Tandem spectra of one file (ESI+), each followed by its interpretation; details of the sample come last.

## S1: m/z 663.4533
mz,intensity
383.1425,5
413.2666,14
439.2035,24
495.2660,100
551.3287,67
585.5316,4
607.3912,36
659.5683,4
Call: Level 2: Tris(2,4-di-tert-butylphenyl)phosphate | C42H63O4P | [M+H]+ | CC(C)(C)c1ccc(OP(=O)(Oc2ccc(C(C)(C)C)cc2C(C)(C)C)Oc2ccc(C(C)(C)C)cc2C(C)(C)C)c(C(C)(C)C)c1. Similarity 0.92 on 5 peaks. Retention time: 9.4 min.
Peaks: 383.1425 C22H24O4P+; 439.2035 C26H32O4P+; 495.2660 C30H40O4P+; 551.3287 C34H48O4P+; 607.3912 C38H56O4P+

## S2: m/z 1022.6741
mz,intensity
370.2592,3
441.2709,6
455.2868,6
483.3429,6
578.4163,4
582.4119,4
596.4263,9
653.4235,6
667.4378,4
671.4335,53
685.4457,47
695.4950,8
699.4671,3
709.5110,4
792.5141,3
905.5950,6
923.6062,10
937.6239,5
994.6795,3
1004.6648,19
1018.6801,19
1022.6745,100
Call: The ion is C52H92N7O13+. Class: Peptidomimetics. (p = 1.00). Retention time: 10.2 min.
Peaks: 792.5141 C41H70N5O10+; 923.6062 C47H83N6O12+; 937.6239 C48H85N6O12+; 994.6795 C51H92N7O12+; 1004.6648 C52H90N7O12+; 1022.6745 C52H92N7O13+ (precursor)

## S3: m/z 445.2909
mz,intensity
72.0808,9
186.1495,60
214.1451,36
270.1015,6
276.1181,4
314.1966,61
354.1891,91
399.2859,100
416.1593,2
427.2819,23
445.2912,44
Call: Ion C22H41N2O7+, likely [M+H]+ of C22H40N2O7; structure open. This ion alone may not settle the call. (p = 0.91). Retention time: 6.5 min.
Peaks: 72.0808 C4H10N+; 186.1495 C10H20NO2+; 314.1966 C16H28NO5+; 399.2859 C21H39N2O5+; 427.2819 C22H39N2O6+; 445.2912 C22H41N2O7+ (precursor)

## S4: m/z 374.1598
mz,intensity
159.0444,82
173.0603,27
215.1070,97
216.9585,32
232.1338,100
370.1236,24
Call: The ion is C20H24NO6+. (p = 0.99). Retention time: 5.1 min.
Possible structures (probability): CC(C)CC(NC(=O)CC1C=CC(=O)O1)C1Cc2cccc(O)c2C(=O)O1 as [M+H]+ (in silico) (14%); Bacillcoumacin D, CC(C)CC(NC(=O)C(O)C1CCC(=O)O1)C1Cc2cccc(O)c2C(=O)O1 as [M+H-H2O]+ (6%); not listed (80%)
Peaks: 159.0444 C10H7O2+; 173.0603 C11H9O2+; 215.1070 C14H15O2+; 232.1338 C14H18NO2+

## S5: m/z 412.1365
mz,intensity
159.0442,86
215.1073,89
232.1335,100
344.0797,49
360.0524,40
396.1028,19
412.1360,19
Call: The ion is C20H23NNaO7+. This ion alone may not settle the call. (p = 0.96). Retention time: 5.2 min.
Peaks: 159.0442 C10H7O2+; 215.1073 C14H15O2+; 232.1335 C14H18NO2+; 412.1360 C20H23NNaO7+ (precursor)

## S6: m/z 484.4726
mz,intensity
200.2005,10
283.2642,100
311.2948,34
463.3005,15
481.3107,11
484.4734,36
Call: The ion is C30H62NO3+. (p = 0.93). Retention time: 9.5 min.
Peaks: 200.2005 C12H26NO+; 283.2642 C18H35O2+; 311.2948 C20H39O2+; 484.4734 C30H62NO3+ (precursor)

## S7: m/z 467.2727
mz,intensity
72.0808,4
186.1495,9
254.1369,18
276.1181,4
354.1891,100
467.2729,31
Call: Ion C22H40N2NaO7+, likely [M+Na]+ of C22H40N2O7; structure open. (p = 0.98). Retention time: 6.6 min.
Peaks: 72.0808 C4H10N+; 186.1495 C10H20NO2+; 254.1369 C11H21NNaO4+; 467.2729 C22H40N2NaO7+ (precursor)

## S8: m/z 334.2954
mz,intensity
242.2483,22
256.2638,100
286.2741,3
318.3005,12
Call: The ion is C18H40NO4+. (p = 0.93). Retention time: 5.9 min.
Peaks: 242.2483 C15H32NO+; 256.2638 C16H34NO+

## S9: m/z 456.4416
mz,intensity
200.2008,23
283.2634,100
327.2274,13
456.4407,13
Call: The ion is C28H58NO3+. (p = 0.95). Retention time: 9.1 min.
Peaks: 200.2008 C12H26NO+; 283.2634 C18H35O2+; 456.4407 C28H58NO3+ (precursor)

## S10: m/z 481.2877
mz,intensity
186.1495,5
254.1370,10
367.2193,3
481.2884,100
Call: Ion C23H42N2NaO7+, likely [M+Na]+ of C23H42N2O7; structure open. (p = 0.98). Retention time: 7.2 min.
Possible structures for C23H42N2O7 [M+Na]+ (probability): Subenniatin B, CCC(C)C(C(=O)OC(C(=O)N(C)C(C(=O)O)C(C)C)C(C)C)N(C)C(=O)C(O)C(C)C (4%); COC(=O)C(C(C)C)N(C)C(=O)C(OC(=O)C(C(C)C)N(C)C(=O)C(O)C(C)C)C(C)C (in silico) (3%); CC(C)CC(C(=O)O)N(C)C(=O)C(OC(=O)C(C(C)C)N(C)C(=O)C(O)C(C)C)C(C)C (in silico) (3%); not listed (90%)
Peaks: 186.1495 C10H20NO2+; 254.1370 C11H21NNaO4+; 367.2193 C17H32N2NaO5+; 481.2884 C23H42N2NaO7+ (precursor)

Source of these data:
Organism: Bacillus
Instrument: Waters Vion IMS QTof
Study design: Fermentation broths of 20 Bacillus strains were tested for antibacterial activity against a highly lethal Vibrio strain. Strains fall into two phylogenetic groups (B1 and B2), with B2 showing stronger inhibition. Metabolomics with PCA and OPLS-DA was used to find biomarkers of the active group.
Run details: strain: Bacillus phylogenetic group B2; material: fermentation broth supernatant; extract: ethyl acetate; chromatography: Reversed phase; ACQUITY UPLC BEH C18 (50 x 2.1mm,1.7um)
Title: Metabolomics and Molecular Networking-Guided Screening of Bacillus-Derived Bioactive Compounds Against a Highly Lethal Vibrio Species
Accession: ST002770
